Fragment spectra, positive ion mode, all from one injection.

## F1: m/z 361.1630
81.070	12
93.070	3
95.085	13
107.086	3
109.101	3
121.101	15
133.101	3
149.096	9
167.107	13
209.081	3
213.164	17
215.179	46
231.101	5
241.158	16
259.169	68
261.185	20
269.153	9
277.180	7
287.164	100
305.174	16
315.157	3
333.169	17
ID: Ion formula C20H25O6+; adduct and structure open. Confidence 0.98. It comes off at 3.8 min.
Assigned peaks: 81.070 = C6H9+; 95.085 = C7H11+; 121.101 = C9H13+; 149.096 = C10H13O+; 167.107 = C10H15O2+; 213.164 = C16H21+; 215.179 = C16H23+; 231.101 = C14H15O3+; 241.158 = C17H21O+; 259.169 = C17H23O2+; 261.185 = C17H25O2+ (loss of C3O4); 269.153 = C18H21O2+ (loss of C2H4O4); 277.180 = C17H25O3+ (loss of C3O3); 287.164 = C18H23O3+ (loss of C2H2O3); 305.174 = C18H25O4+ (loss of C2O2); 333.169 = C19H25O5+ (loss of CO)

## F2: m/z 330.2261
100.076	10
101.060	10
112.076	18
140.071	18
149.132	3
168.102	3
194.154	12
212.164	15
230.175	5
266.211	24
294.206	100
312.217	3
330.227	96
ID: C17H32NO5+; most likely C17H31NO5 as [M+H]+. No structure assigned. Likely class: Fatty Acyls. Confidence 0.84. It comes off at 3.8 min.
Assigned peaks: 100.076 = C5H10NO+; 101.060 = C5H9O2+; 112.076 = C6H10NO+; 140.071 = C7H10NO2+; 194.154 = C12H20NO+; 212.164 = C12H22NO2+; 230.175 = C12H24NO3+; 266.211 = C16H28NO2+ (loss of CH2O2 + H2O); 294.206 = C17H28NO3+ (loss of 2 H2O); 330.227 = C17H32NO5+ (precursor)

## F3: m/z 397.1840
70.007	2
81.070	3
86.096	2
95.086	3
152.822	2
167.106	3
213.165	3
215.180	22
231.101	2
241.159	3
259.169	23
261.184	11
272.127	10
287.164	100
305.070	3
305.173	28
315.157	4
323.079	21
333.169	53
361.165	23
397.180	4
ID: C20H29O8+; most likely C20H28O8 as [M+H]+. No structure assigned. Confidence 0.95. It comes off at 3.8 min.
Assigned peaks: 215.180 = C16H23+; 259.169 = C17H23O2+; 261.184 = C17H25O2+; 287.164 = C18H23O3+; 333.169 = C19H25O5+ (loss of CH2O2 + H2O); 361.165 = C20H25O6+ (loss of 2 H2O)

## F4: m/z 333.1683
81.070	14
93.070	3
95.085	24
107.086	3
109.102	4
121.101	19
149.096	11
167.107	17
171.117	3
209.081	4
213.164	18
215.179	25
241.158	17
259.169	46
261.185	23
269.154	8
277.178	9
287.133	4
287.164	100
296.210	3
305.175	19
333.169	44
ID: Ion formula C19H25O5+; adduct and structure open. Confidence 0.99. May be an in-source fragment of F1. It comes off at 3.8 min.
Assigned peaks: 81.070 = C6H9+; 95.085 = C7H11+; 121.101 = C9H13+; 149.096 = C10H13O+; 167.107 = C10H15O2+; 209.081 = C11H13O4+; 213.164 = C16H21+; 215.179 = C16H23+; 241.158 = C17H21O+ (loss of C2H4O4); 259.169 = C17H23O2+ (loss of C2H2O3); 261.185 = C17H25O2+ (loss of C2O3); 269.154 = C18H21O2+ (loss of CH2O2 + H2O); 287.164 = C18H23O3+ (loss of CH2O2); 305.175 = C18H25O4+ (loss of CO); 333.169 = C19H25O5+ (precursor)

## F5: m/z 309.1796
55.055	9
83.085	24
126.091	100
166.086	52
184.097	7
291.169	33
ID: C16H25N2O4+ fits the precursor and fragments; [M+H]+ of C16H24N2O4. Structure not assigned. It comes off at 3.8 min.
Assigned peaks: 55.055 = C4H7+; 83.085 = C6H11+; 126.091 = C7H12NO+; 166.086 = C9H12NO2+; 184.097 = C9H14NO3+; 291.169 = C16H23N2O3+ (loss of H2O)

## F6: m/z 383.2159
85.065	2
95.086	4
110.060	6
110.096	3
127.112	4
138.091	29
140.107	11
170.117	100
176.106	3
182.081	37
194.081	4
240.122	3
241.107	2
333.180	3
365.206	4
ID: C19H31N2O6+; most likely C19H30N2O6 as [M+H]+. No structure assigned. Confidence 0.77. It comes off at 3.8 min.
Assigned peaks: 110.060 = C6H8NO+; 127.112 = C8H15O+; 138.091 = C8H12NO+; 140.107 = C8H14NO+; 170.117 = C9H16NO2+; 182.081 = C9H12NO3+

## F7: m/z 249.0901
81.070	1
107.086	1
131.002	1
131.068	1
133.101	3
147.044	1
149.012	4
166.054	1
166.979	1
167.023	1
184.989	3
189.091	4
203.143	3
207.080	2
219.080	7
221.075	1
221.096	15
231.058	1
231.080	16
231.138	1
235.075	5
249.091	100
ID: Best ion formula, uncertain: C17H13O2+. Confidence 0.81. It comes off at 3.9 min.
Assigned peaks: 147.044 = C9H7O2+; 207.080 = C15H11O+ (loss of C2H2O); 219.080 = C16H11O+ (loss of CH2O); 221.096 = C16H13O+ (loss of CO); 231.080 = C17H11O+ (loss of H2O); 235.075 = C16H11O2+ (loss of CH2); 249.091 = C17H13O2+ (precursor)

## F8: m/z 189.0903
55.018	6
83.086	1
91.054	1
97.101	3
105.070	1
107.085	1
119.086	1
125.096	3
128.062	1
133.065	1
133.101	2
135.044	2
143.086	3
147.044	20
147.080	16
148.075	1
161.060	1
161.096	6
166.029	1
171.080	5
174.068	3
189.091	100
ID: Ion formula C12H13O2+; adduct and structure open. Confidence 0.99. It comes off at 3.9 min.
Assigned peaks: 55.018 = C3H3O+; 105.070 = C8H9+ (loss of C4H4O2); 107.085 = C8H11+ (loss of C4H2O2); 119.086 = C9H11+ (loss of C3H2O2); 133.065 = C9H9O+ (loss of C3H4O); 133.101 = C10H13+ (loss of C2O2); 135.044 = C8H7O2+ (loss of C4H6); 143.086 = C11H11+ (loss of CH2O2); 147.044 = C9H7O2+ (loss of C3H6); 147.080 = C10H11O+ (loss of C2H2O); 161.060 = C10H9O2+ (loss of C2H4); 161.096 = C11H13O+ (loss of CO); 171.080 = C12H11O+ (loss of H2O); 174.068 = C11H10O2+•; 189.091 = C12H13O2+ (precursor)

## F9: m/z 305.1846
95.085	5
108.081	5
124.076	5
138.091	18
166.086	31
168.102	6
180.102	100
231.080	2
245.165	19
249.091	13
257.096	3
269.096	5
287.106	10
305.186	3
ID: Ion formula C17H25N2O3+; adduct and structure open. Confidence 0.98. It comes off at 3.9 min.
Assigned peaks: 95.085 = C7H11+; 108.081 = C7H10N+; 124.076 = C7H10NO+; 138.091 = C8H12NO+; 166.086 = C9H12NO2+; 168.102 = C9H14NO2+; 180.102 = C10H14NO2+; 245.165 = C15H21N2O+ (loss of C2H4O2); 305.186 = C17H25N2O3+ (precursor)

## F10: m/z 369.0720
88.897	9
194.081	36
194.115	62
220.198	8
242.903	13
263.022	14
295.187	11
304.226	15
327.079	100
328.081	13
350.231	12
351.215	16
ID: No annotation. It comes off at 3.9 min.

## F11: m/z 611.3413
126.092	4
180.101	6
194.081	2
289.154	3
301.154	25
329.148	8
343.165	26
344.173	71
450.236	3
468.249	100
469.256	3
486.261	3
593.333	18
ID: C33H47N4O7+; most likely C33H46N4O7 as [M+H]+. No structure assigned. Likely class: Tetrapyrroles and derivatives. Confidence 0.95. It comes off at 3.9 min.
Assigned peaks: 180.101 = C10H14NO2+; 301.154 = C17H21N2O3+; 329.148 = C18H21N2O4+; 343.165 = C19H23N2O4+; 344.173 = C19H24N2O4+•; 468.249 = C26H34N3O5+; 593.333 = C33H45N4O6+ (loss of H2O)

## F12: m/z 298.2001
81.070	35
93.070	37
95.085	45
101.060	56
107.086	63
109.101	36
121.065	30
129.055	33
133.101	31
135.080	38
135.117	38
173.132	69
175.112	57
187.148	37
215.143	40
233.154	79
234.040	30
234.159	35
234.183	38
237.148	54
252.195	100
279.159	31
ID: Ion formula C16H28NO4+; adduct and structure open. Confidence 1.00. It comes off at 4.0 min.
Assigned peaks: 81.070 = C6H9+; 93.070 = C7H9+; 95.085 = C7H11+; 101.060 = C5H9O2+; 107.086 = C8H11+; 109.101 = C8H13+; 121.065 = C8H9O+; 129.055 = C6H9O3+; 133.101 = C10H13+; 135.080 = C9H11O+; 135.117 = C10H15+; 173.132 = C13H17+; 187.148 = C14H19+; 215.143 = C15H19O+ (loss of CH9NO3); 233.154 = C15H21O2+ (loss of CH7NO2); 237.148 = C14H21O3+ (loss of C2H7NO); 252.195 = C15H26NO2+ (loss of CH2O2)

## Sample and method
Organism or sample type: Pan troglodytes
Instrument: Q Exactive
Preparation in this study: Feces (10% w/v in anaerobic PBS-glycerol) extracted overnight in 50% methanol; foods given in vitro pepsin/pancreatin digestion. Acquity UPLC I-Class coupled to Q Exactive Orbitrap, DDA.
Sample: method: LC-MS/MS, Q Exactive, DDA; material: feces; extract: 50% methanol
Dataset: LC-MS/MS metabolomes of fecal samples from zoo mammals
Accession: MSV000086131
